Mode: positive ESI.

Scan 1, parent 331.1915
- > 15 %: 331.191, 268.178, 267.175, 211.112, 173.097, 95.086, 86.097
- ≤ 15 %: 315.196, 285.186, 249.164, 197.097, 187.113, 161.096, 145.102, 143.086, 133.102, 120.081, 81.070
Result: Precursor ion composition C20H27O4+; no structure assigned. It comes off at 2.7 min.
Peaks:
- 331.191 C20H27O4+ precursor
- 285.186 C19H25O2+ (loss of CH2O2)
- 267.175 C19H23O+ (loss of CH2O2 + H2O)
- 249.164 C19H21+ (loss of CH6O4)
- 211.112 C15H15O+
- 197.097 C14H13O+
- 187.113 C13H15O+
- 173.097 C12H13O+
- 161.096 C11H13O+
- 145.102 C11H13+
- 143.086 C11H11+
- 133.102 C10H13+
- 95.086 C7H11+
- 81.070 C6H9+

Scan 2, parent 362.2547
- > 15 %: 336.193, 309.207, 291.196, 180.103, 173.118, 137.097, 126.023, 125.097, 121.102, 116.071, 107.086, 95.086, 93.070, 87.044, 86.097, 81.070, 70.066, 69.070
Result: Ion formula C18H36NO6+; adduct and structure open. (p = 1.00). It comes off at 2.9 min.
Peaks:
- 309.207 C18H29O4+ (loss of 2 H2O + NH3)
- 291.196 C18H27O3+ (loss of H9NO3)
- 180.103 C10H14NO2+
- 173.118 C9H17O3+
- 137.097 C9H13O+
- 125.097 C8H13O+
- 121.102 C9H13+
- 107.086 C8H11+
- 95.086 C7H11+
- 93.070 C7H9+
- 87.044 C4H7O2+
- 81.070 C6H9+
- 69.070 C5H9+

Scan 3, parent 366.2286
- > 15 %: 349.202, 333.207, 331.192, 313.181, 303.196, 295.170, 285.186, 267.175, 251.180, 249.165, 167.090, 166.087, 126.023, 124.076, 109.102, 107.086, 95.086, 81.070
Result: Ion formula C20H32NO5+; adduct and structure open. (p = 0.91). It comes off at 2.9 min.
Peaks:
- 349.202 C20H29O5+ (loss of NH3)
- 331.192 C20H27O4+ (loss of H2O + NH3)
- 313.181 C20H25O3+ (loss of 2 H2O + NH3)
- 303.196 C19H27O3+ (loss of CH5NO2)
- 295.170 C20H23O2+ (loss of H9NO3)
- 285.186 C19H25O2+ (loss of CH7NO3)
- 267.175 C19H23O+ (loss of CH9NO4)
- 251.180 C19H23+
- 249.165 C19H21+
- 166.087 C9H12NO2+
- 109.102 C8H13+
- 107.086 C8H11+
- 95.086 C7H11+
- 81.070 C6H9+

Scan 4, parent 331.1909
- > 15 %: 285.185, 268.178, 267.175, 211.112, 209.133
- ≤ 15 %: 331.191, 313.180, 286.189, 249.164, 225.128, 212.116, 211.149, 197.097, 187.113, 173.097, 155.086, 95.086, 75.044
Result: Ion formula C20H27O4+; adduct and structure open. (p = 1.00). It comes off at 3.2 min.
Peaks:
- 331.191 C20H27O4+ precursor
- 313.180 C20H25O3+ (loss of H2O)
- 285.185 C19H25O2+ (loss of CH2O2)
- 267.175 C19H23O+ (loss of CH2O2 + H2O)
- 249.164 C19H21+ (loss of CH6O4)
- 225.128 C16H17O+
- 211.149 C16H19+
- 211.112 C15H15O+
- 209.133 C16H17+
- 197.097 C14H13O+
- 187.113 C13H15O+
- 173.097 C12H13O+
- 155.086 C12H11+
- 95.086 C7H11+
- 75.044 C3H7O2+

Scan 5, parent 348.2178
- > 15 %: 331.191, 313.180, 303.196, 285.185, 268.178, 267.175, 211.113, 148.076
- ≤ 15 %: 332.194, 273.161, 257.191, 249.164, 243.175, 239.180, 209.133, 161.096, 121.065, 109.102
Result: Ion formula C20H30NO4+; adduct and structure open. (p = 0.99). It comes off at 3.2 min.
Peaks:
- 331.191 C20H27O4+ (loss of NH3)
- 313.180 C20H25O3+ (loss of H2O + NH3)
- 303.196 C19H27O3+ (loss of CH3NO)
- 285.185 C19H25O2+ (loss of CH5NO2)
- 267.175 C19H23O+ (loss of CH7NO3)
- 257.191 C18H25O+ (loss of C2H5NO3)
- 249.164 C19H21+ (loss of CH9NO4)
- 243.175 C17H23O+
- 239.180 C18H23+
- 161.096 C11H13O+
- 121.065 C8H9O+
- 109.102 C8H13+

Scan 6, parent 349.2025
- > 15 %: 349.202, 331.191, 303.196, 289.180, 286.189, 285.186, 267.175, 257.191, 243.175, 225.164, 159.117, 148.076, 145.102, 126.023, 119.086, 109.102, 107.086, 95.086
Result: Likely formula C20H28O5 ([M+H]+, ion C20H29O5+). (p = 0.96). It comes off at 3.3 min.
Peaks:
- 349.202 C20H29O5+ precursor
- 331.191 C20H27O4+ (loss of H2O)
- 303.196 C19H27O3+ (loss of CH2O2)
- 289.180 C18H25O3+ (loss of C2H4O2)
- 285.186 C19H25O2+ (loss of CH2O2 + H2O)
- 267.175 C19H23O+ (loss of CH6O4)
- 257.191 C18H25O+ (loss of C2H4O4)
- 243.175 C17H23O+
- 225.164 C17H21+
- 159.117 C12H15+
- 145.102 C11H13+
- 119.086 C9H11+
- 109.102 C8H13+
- 107.086 C8H11+
- 95.086 C7H11+
Structure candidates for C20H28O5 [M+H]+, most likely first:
- Gibberellin A53, C=C1CC23CC1(O)CCC2C1(C)CCCC(C)(C(=O)O)C1C3C(=O)O 0.08
- C=C1CC(=O)C2C(C)(C(=O)O)CCCC2(C)C1CCC(C)=CC(=O)O 0.03
- not listed 0.89

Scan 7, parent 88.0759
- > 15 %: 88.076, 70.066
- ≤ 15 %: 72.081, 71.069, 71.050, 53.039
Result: Likely formula C4H9NO ([M+H]+, ion C4H10NO+). (p = 0.97). It comes off at 3.3 min.
Peaks:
- 88.076 C4H10NO+ precursor
- 71.050 C4H7O+ (loss of NH3)
- 70.066 C4H8N+ (loss of H2O)
- 53.039 C4H5+ (loss of H2O + NH3)

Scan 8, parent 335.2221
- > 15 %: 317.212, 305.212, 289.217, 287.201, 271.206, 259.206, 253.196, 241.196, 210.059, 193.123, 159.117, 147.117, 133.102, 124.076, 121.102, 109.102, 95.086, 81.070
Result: Ion formula C20H31O4+; adduct and structure open. (p = 1.00). It comes off at 3.4 min.
Peaks:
- 317.212 C20H29O3+ (loss of H2O)
- 305.212 C19H29O3+ (loss of CH2O)
- 289.217 C19H29O2+ (loss of CH2O2)
- 287.201 C19H27O2+ (loss of CH4O2)
- 271.206 C19H27O+ (loss of CH2O2 + H2O)
- 259.206 C18H27O+ (loss of C2H4O3)
- 253.196 C19H25+ (loss of CH6O4)
- 241.196 C18H25+ (loss of C2H6O4)
- 193.123 C12H17O2+
- 159.117 C12H15+
- 147.117 C11H15+
- 133.102 C10H13+
- 121.102 C9H13+
- 109.102 C8H13+
- 95.086 C7H11+
- 81.070 C6H9+

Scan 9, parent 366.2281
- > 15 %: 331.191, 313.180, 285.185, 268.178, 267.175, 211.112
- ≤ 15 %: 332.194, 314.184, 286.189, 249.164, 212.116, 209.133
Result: Likely formula C20H28O5 ([M+NH4]+, ion C20H32NO5+). Class: Prenol lipids. (p = 0.95). It comes off at 3.4 min.
Peaks:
- 331.191 C20H27O4+ (loss of H2O + NH3)
- 313.180 C20H25O3+ (loss of 2 H2O + NH3)
- 285.185 C19H25O2+ (loss of CH7NO3)
- 267.175 C19H23O+ (loss of CH9NO4)
- 249.164 C19H21+

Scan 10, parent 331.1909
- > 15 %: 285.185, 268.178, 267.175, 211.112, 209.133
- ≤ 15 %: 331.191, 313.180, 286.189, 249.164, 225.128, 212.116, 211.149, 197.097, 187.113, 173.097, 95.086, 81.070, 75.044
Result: Ion formula C20H27O4+; adduct and structure open. (p = 1.00). It comes off at 3.4 min.
Peaks:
- 331.191 C20H27O4+ precursor
- 313.180 C20H25O3+ (loss of H2O)
- 285.185 C19H25O2+ (loss of CH2O2)
- 267.175 C19H23O+ (loss of CH2O2 + H2O)
- 249.164 C19H21+ (loss of CH6O4)
- 225.128 C16H17O+
- 211.149 C16H19+
- 211.112 C15H15O+
- 209.133 C16H17+
- 197.097 C14H13O+
- 187.113 C13H15O+
- 173.097 C12H13O+
- 95.086 C7H11+
- 81.070 C6H9+
- 75.044 C3H7O2+

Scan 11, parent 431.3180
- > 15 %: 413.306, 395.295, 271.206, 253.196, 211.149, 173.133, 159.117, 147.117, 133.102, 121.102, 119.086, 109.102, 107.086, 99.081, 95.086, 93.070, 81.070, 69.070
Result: Ion formula C27H43O4+; adduct and structure open. (p = 1.00). It comes off at 3.5 min.
Peaks:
- 413.306 C27H41O3+ (loss of H2O)
- 395.295 C27H39O2+ (loss of 2 H2O)
- 271.206 C19H27O+
- 253.196 C19H25+
- 211.149 C16H19+
- 173.133 C13H17+
- 159.117 C12H15+
- 147.117 C11H15+
- 133.102 C10H13+
- 121.102 C9H13+
- 119.086 C9H11+
- 109.102 C8H13+
- 107.086 C8H11+
- 99.081 C6H11O+
- 95.086 C7H11+
- 93.070 C7H9+
- 81.070 C6H9+
- 69.070 C5H9+

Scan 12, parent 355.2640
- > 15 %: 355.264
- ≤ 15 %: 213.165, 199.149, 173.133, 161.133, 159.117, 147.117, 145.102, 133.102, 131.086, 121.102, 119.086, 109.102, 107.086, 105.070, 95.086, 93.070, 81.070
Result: Ion formula C24H35O2+; adduct and structure open. Class: Steroids and steroid derivatives. May be an in-source fragment. (p = 1.00). It comes off at 3.6 min.
Peaks:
- 355.264 C24H35O2+ precursor
- 213.165 C16H21+
- 199.149 C15H19+
- 173.133 C13H17+
- 161.133 C12H17+
- 159.117 C12H15+
- 147.117 C11H15+
- 145.102 C11H13+
- 133.102 C10H13+
- 131.086 C10H11+
- 121.102 C9H13+
- 119.086 C9H11+
- 109.102 C8H13+
- 107.086 C8H11+
- 105.070 C8H9+
- 95.086 C7H11+
- 93.070 C7H9+
- 81.070 C6H9+

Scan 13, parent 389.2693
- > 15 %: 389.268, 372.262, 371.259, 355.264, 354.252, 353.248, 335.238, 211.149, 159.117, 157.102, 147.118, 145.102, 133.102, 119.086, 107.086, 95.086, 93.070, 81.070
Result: Ion formula C24H37O4+; adduct and structure open. (p = 1.00). It comes off at 3.7 min.
Peaks:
- 389.268 C24H37O4+ precursor
- 371.259 C24H35O3+ (loss of H2O)
- 353.248 C24H33O2+ (loss of 2 H2O)
- 335.238 C24H31O+ (loss of 3 H2O)
- 211.149 C16H19+
- 159.117 C12H15+
- 157.102 C12H13+
- 147.118 C11H15+
- 145.102 C11H13+
- 133.102 C10H13+
- 119.086 C9H11+
- 107.086 C8H11+
- 95.086 C7H11+
- 93.070 C7H9+
- 81.070 C6H9+

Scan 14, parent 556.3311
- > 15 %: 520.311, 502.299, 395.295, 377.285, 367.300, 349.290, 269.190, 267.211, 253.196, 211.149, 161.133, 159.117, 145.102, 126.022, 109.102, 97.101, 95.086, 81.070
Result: Likely formula C29H49NO7S ([M+H]+, ion C29H50NO7S+). Class: Steroids and steroid derivatives. (p = 0.85). It comes off at 3.7 min.
Peaks:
- 520.311 C29H46NO5S+ (loss of 2 H2O)
- 502.299 C29H44NO4S+ (loss of 3 H2O)
- 395.295 C27H39O2+
- 377.285 C27H37O+
- 367.300 C26H39O+
- 349.290 C26H37+
- 269.190 C19H25O+
- 267.211 C20H27+
- 253.196 C19H25+
- 211.149 C16H19+
- 161.133 C12H17+
- 159.117 C12H15+
- 145.102 C11H13+
- 126.022 C2H8NO3S+
- 109.102 C8H13+
- 97.101 C7H13+
- 95.086 C7H11+
- 81.070 C6H9+

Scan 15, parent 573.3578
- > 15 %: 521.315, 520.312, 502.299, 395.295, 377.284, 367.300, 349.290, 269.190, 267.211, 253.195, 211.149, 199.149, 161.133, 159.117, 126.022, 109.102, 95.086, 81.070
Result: Likely formula C29H49NO7S ([M+NH4]+, ion C29H53N2O7S+). (p = 0.93). It comes off at 3.7 min.
Peaks:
- 520.312 C29H46NO5S+ (loss of 2 H2O + NH3)
- 502.299 C29H44NO4S+ (loss of H9NO3)
- 367.300 C26H39O+
- 269.190 C19H25O+
- 267.211 C20H27+
- 253.195 C19H25+
- 211.149 C16H19+
- 199.149 C15H19+
- 161.133 C12H17+
- 159.117 C12H15+
- 126.022 C2H8NO3S+
- 109.102 C8H13+
- 95.086 C7H11+
- 81.070 C6H9+

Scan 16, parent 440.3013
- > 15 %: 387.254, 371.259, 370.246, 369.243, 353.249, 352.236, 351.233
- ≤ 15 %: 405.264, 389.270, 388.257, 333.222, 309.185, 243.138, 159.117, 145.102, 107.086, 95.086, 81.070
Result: Likely formula C24H38O6 ([M+NH4]+, ion C24H42NO6+). (p = 0.99). It comes off at 3.7 min.
Peaks:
- 405.264 C24H37O5+ (loss of H2O + NH3)
- 387.254 C24H35O4+ (loss of 2 H2O + NH3)
- 369.243 C24H33O3+ (loss of H9NO3)
- 351.233 C24H31O2+ (loss of H11NO4)
- 309.185 C21H25O2+
- 159.117 C12H15+
- 145.102 C11H13+
- 107.086 C8H11+
- 95.086 C7H11+
- 81.070 C6H9+
Structure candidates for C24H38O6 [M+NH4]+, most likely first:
- CC(CCC(=O)O)C1CCC2C3C(=O)C(O)C4CC(O)CCC4(C)C3CC(O)C12C 0.08
- CC(CCC(=O)O)C1CCC2C3C(O)CC4CC(O)CCC4(C)C3C(O)C(=O)C12C 0.05
- not listed 0.87

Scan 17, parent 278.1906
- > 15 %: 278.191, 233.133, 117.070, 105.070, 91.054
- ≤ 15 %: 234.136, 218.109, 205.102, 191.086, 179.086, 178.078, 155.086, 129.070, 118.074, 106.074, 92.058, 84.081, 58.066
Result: [M+H]+, C20H23N, c12ccccc1CCc1ccccc1C2=CCCN(C)C, Amitriptyline [level 2]. It comes off at 3.8 min.
Peaks:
- 278.191 C20H24N+ precursor
- 233.133 C18H17+ (loss of C2H7N)
- 218.109 C17H14+•
- 205.102 C16H13+ (*C=C1c2ccccc2CCc2ccccc21)
- 191.086 C15H11+ (loss of C5H13N)
- 179.086 C14H11+ (loss of C6H13N)
- 155.086 C12H11+
- 129.070 C10H9+
- 117.070 C9H9+
- 105.070 C8H9+
- 91.054 C7H7+ benzyl/tropylium
- 84.081 C5H10N+
- 58.066 C3H8N+ dimethyliminium

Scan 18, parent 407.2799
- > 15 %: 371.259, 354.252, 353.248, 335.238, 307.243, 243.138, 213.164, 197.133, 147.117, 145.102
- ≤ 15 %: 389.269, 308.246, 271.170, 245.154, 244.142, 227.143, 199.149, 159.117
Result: Putatively 3-alpha-7-beta-12-keto (C24H38O5, [M+H]+): CC(CCC(=O)O)C1CCC2C3C(O)CC4CC(O)CCC4(C)C3CC(=O)C12C. It comes off at 3.9 min.
Peaks:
- 389.269 C24H37O4+ (loss of H2O)
- 371.259 C24H35O3+ (loss of 2 H2O)
- 353.248 C24H33O2+ (loss of 3 H2O)
- 335.238 C24H31O+ (loss of H8O4)
- 307.243 C23H31+
- 245.154 C16H21O2+
- 213.164 C16H21+
- 199.149 C15H19+
- 197.133 C15H17+
- 159.117 C12H15+
- 147.117 C11H15+
- 145.102 C11H13+

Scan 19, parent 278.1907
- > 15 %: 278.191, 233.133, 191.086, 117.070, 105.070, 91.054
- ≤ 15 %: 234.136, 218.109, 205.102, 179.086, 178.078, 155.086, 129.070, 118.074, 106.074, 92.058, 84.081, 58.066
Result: Amitriptyline, C20H23N, [M+H]+, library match (level 2). SMILES CN(C)CCC=C1c2ccccc2CCc2ccccc21. It comes off at 3.9 min.
Peaks:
- 278.191 C20H24N+ precursor
- 233.133 C18H17+ (loss of C2H7N)
- 218.109 C17H14+•
- 205.102 C16H13+ (*C=C1c2ccccc2CCc2ccccc21)
- 191.086 C15H11+ (loss of C5H13N)
- 179.086 C14H11+ (loss of C6H13N)
- 155.086 C12H11+
- 129.070 C10H9+
- 117.070 C9H9+
- 105.070 C8H9+
- 91.054 C7H7+ benzyl/tropylium
- 84.081 C5H10N+
- 58.066 C3H8N+ dimethyliminium

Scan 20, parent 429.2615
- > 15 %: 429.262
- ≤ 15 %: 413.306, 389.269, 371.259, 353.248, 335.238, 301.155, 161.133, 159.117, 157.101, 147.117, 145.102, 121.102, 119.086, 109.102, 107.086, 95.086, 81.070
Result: Likely formula C24H38O5 ([M+Na]+, ion C24H38NaO5+). (p = 0.96). It comes off at 4.0 min.
Peaks:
- 429.262 C24H38NaO5+ precursor
- 389.269 C24H37O4+ (loss of HNaO)
- 371.259 C24H35O3+ (loss of H3NaO2)
- 353.248 C24H33O2+ (loss of H5NaO3)
- 335.238 C24H31O+ (loss of H7NaO4)
- 161.133 C12H17+
- 159.117 C12H15+
- 157.101 C12H13+
- 147.117 C11H15+
- 145.102 C11H13+
- 121.102 C9H13+
- 119.086 C9H11+
- 109.102 C8H13+
- 107.086 C8H11+
- 95.086 C7H11+
- 81.070 C6H9+
Structure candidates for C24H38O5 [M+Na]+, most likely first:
- 3alpha,6beta,7beta-Trihydroxy-5beta-chol-22-en-24-oic Acid, CC(C=CC(=O)O)C1CCC2C3C(O)C(O)C4CC(O)CCC4(C)C3CCC12C 0.09
- 7-Ketodeoxycholic acid, CC(CCC(=O)O)C1CCC2C3C(=O)CC4CC(O)CCC4(C)C3CC(O)C12C 0.09
- not listed 0.82

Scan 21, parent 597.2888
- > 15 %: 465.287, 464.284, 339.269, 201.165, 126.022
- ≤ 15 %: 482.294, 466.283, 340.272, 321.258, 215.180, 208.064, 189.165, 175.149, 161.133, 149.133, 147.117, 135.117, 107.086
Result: [M+NH4]+ of C26H45NO9S2: Taurochenodeoxycholic acid 3-sulfate, CC(CCC(=O)NCCS(=O)(=O)O)C1CCC2C3C(O)CC4CC(OS(=O)(=O)O)CCC4(C)C3CCC12C, or an isomer much like it. Class: Steroids and steroid derivatives. (p = 0.91). It comes off at 4.0 min.
Peaks:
- 339.269 C24H35O+
- 215.180 C16H23+
- 208.064 C7H14NO4S+
- 201.165 C15H21+
- 189.165 C14H21+
- 175.149 C13H19+
- 161.133 C12H17+
- 149.133 C11H17+
- 147.117 C11H15+
- 135.117 C10H15+
- 126.022 C2H8NO3S+
- 107.086 C8H11+
Structure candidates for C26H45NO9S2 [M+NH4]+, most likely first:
- Taurochenodeoxycholic acid 3-sulfate, CC(CCC(=O)NCCS(=O)(=O)O)C1CCC2C3C(O)CC4CC(OS(=O)(=O)O)CCC4(C)C3CCC12C 0.38
- Taurochenodeoxycholic acid 7-sulfate, CC(CCC(=O)NCCS(=O)(=O)O)C1CCC2C3C(OS(=O)(=O)O)CC4CC(O)CCC4(C)C3CCC12C 0.12
- taurodeoxycholic acid 3-sulfate, CC(CCC(=O)NCCS(=O)(=O)O)C1CCC2C3CCC4CC(OS(=O)(=O)O)CCC4(C)C3CC(O)C12C 0.09
- not listed 0.41

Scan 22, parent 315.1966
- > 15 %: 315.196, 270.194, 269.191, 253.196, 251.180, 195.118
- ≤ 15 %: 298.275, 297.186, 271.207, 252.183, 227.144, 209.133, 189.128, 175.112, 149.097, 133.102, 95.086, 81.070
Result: Level 3: related to the [M+H-H2O]+ ion of 7-hydroxy-1,4a-dimethyl-9-oxo-7-propan-2-yl-2,3,4,4b,5,6,10,10a-octahydrophenanthrene-1-carboxylic acid, CC(C)C1(O)C=C2C(=O)CC3C(C)(C(=O)O)CCCC3(C)C2CC1, with -H2 (-2.0157 Da). 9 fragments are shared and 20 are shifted. Ion formula C20H27O3+. The formula is firmer than the structure. It comes off at 4.0 min.
Peaks:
- 315.196 C20H27O3+ precursor
- 297.186 C20H25O2+ (loss of H2O)
- 271.207 C19H27O+ (loss of CO2)
- 269.191 C19H25O+ (loss of CH2O2)
- 253.196 C19H25+ (loss of CH2O3)
- 251.180 C19H23+ (loss of CH2O2 + H2O)
- 227.144 C16H19O+ (loss of C4H8O2)
- 209.133 C16H17+
- 195.118 C15H15+
- 189.128 C13H17O+
- 175.112 C12H15O+
- 149.097 C10H13O+
- 133.102 C10H13+
- 95.086 C7H11+
- 81.070 C6H9+

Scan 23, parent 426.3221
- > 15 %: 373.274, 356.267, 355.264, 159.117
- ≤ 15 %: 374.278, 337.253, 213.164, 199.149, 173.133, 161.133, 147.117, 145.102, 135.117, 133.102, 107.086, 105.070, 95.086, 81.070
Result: Level 2: cholic acid | C24H40O5 | [M+NH4]+ | CC(CCC(=O)O)C1CCC2C3C(O)CC4CC(O)CCC4(C)C3CC(O)C12C. It comes off at 4.0 min.
Peaks:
- 373.274 C24H37O3+ (loss of 2 H2O + NH3)
- 355.264 C24H35O2+ (loss of H9NO3)
- 337.253 C24H33O+ (loss of H11NO4)
- 213.164 C16H21+
- 199.149 C15H19+
- 173.133 C13H17+
- 161.133 C12H17+
- 159.117 C12H15+
- 147.117 C11H15+
- 145.102 C11H13+
- 135.117 C10H15+
- 133.102 C10H13+
- 107.086 C8H11+
- 105.070 C8H9+
- 95.086 C7H11+
- 81.070 C6H9+

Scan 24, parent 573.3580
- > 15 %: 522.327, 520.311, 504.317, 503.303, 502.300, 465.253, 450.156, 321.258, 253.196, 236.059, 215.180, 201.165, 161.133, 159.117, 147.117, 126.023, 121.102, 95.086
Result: Likely formula C29H49NO7S ([M+NH4]+, ion C29H53N2O7S+). Class: Steroids and steroid derivatives. (p = 0.90). It comes off at 4.1 min.
Peaks:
- 520.311 C29H46NO5S+ (loss of 2 H2O + NH3)
- 502.300 C29H44NO4S+ (loss of H9NO3)
- 321.258 C16H37N2O2S+
- 253.196 C19H25+
- 236.059 C8H14NO5S+
- 215.180 C16H23+
- 201.165 C15H21+
- 161.133 C12H17+
- 159.117 C12H15+
- 147.117 C11H15+
- 126.023 C2H8NO3S+
- 121.102 C9H13+
- 95.086 C7H11+

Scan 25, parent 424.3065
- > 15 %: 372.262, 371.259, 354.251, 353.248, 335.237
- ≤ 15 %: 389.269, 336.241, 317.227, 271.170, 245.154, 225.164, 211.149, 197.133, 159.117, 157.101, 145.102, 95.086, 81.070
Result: [M+NH4]+ of C24H38O5. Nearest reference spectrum 3-Dehydrocholic acid, CC(CCC(=O)O)C1CCC2C3C(O)CC4CC(=O)CCC4(C)C3CC(O)C12C; the fit is partial, so an isomer is as likely. It comes off at 4.1 min.
Peaks:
- 371.259 C24H35O3+ (loss of 2 H2O + NH3)
- 353.248 C24H33O2+ (loss of H9NO3)
- 335.237 C24H31O+ (loss of H11NO4)
- 225.164 C17H21+
- 211.149 C16H19+
- 197.133 C15H17+
- 159.117 C12H15+
- 157.101 C12H13+
- 145.102 C11H13+
- 95.086 C7H11+
- 81.070 C6H9+

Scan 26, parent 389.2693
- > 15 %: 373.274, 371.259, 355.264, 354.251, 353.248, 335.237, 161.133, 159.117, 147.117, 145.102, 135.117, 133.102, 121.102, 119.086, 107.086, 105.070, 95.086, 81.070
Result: Ion formula C24H37O4+; adduct and structure open. (p = 1.00). It comes off at 4.2 min.
Peaks:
- 371.259 C24H35O3+ (loss of H2O)
- 353.248 C24H33O2+ (loss of 2 H2O)
- 335.237 C24H31O+ (loss of 3 H2O)
- 161.133 C12H17+
- 159.117 C12H15+
- 147.117 C11H15+
- 145.102 C11H13+
- 135.117 C10H15+
- 133.102 C10H13+
- 121.102 C9H13+
- 119.086 C9H11+
- 107.086 C8H11+
- 105.070 C8H9+
- 95.086 C7H11+
- 81.070 C6H9+

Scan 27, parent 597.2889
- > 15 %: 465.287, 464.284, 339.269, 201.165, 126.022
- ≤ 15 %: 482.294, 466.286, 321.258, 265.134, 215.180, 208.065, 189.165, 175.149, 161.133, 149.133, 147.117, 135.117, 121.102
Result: [M+NH4]+ of C26H45NO9S2: Taurochenodeoxycholic acid 3-sulfate, CC(CCC(=O)NCCS(=O)(=O)O)C1CCC2C3C(O)CC4CC(OS(=O)(=O)O)CCC4(C)C3CCC12C, or an isomer much like it. (p = 0.91). It comes off at 4.2 min.
Peaks:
- 339.269 C24H35O+
- 265.134 C17H17N2O+
- 215.180 C16H23+
- 208.065 C7H14NO4S+
- 201.165 C15H21+
- 189.165 C14H21+
- 175.149 C13H19+
- 161.133 C12H17+
- 149.133 C11H17+
- 147.117 C11H15+
- 135.117 C10H15+
- 126.022 C2H8NO3S+
- 121.102 C9H13+
Structure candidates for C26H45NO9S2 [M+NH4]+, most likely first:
- Taurochenodeoxycholic acid 3-sulfate, CC(CCC(=O)NCCS(=O)(=O)O)C1CCC2C3C(O)CC4CC(OS(=O)(=O)O)CCC4(C)C3CCC12C 0.38
- Taurochenodeoxycholic acid 7-sulfate, CC(CCC(=O)NCCS(=O)(=O)O)C1CCC2C3C(OS(=O)(=O)O)CC4CC(O)CCC4(C)C3CCC12C 0.12
- taurodeoxycholic acid 3-sulfate, CC(CCC(=O)NCCS(=O)(=O)O)C1CCC2C3CCC4CC(OS(=O)(=O)O)CCC4(C)C3CC(O)C12C 0.09
- not listed 0.41

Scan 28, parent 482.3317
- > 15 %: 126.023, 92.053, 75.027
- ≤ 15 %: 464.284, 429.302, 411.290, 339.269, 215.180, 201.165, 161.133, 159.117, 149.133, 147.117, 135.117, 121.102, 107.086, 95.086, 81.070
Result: Likely formula C27H47NO4S ([M+H]+, ion C27H48NO4S+). (p = 0.96). It comes off at 4.2 min.
Peaks:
- 339.269 C24H35O+
- 215.180 C16H23+
- 201.165 C15H21+
- 161.133 C12H17+
- 159.117 C12H15+
- 149.133 C11H17+
- 147.117 C11H15+
- 135.117 C10H15+
- 126.023 C2H8NO3S+
- 121.102 C9H13+
- 107.086 C8H11+
- 95.086 C7H11+
- 92.053 C3H10NS+
- 81.070 C6H9+
- 75.027 C3H7S+
Structure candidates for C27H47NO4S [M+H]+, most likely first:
- CSCCNC(=O)CCC(C)C1CCC2C3C(O)C(O)C4CC(O)CCC4(C)C3CCC12C 0.46
- CSCCNC(=O)CCC(C)C1CCC2C3C(O)CC4CC(O)CCC4(C)C3CC(O)C12C 0.16
- not listed 0.38

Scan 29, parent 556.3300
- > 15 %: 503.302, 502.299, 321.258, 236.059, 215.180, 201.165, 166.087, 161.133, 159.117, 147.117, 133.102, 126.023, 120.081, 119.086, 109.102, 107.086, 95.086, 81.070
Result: Formula only (level 4): C29H49NO7S, [M+H]+. It comes off at 4.2 min.
Peaks:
- 502.299 C29H44NO4S+ (loss of 3 H2O)
- 236.059 C8H14NO5S+
- 215.180 C16H23+
- 201.165 C15H21+
- 166.087 C9H12NO2+
- 161.133 C12H17+
- 159.117 C12H15+
- 147.117 C11H15+
- 133.102 C10H13+
- 126.023 C2H8NO3S+
- 120.081 C8H10N+
- 119.086 C9H11+
- 109.102 C8H13+
- 107.086 C8H11+
- 95.086 C7H11+
- 81.070 C6H9+

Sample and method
Organism or sample type: Mus musculus
Mass spectrometer: Q-Exactive
Sample: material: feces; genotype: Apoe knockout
Study: ApoEKO IHC mousegut
Accession: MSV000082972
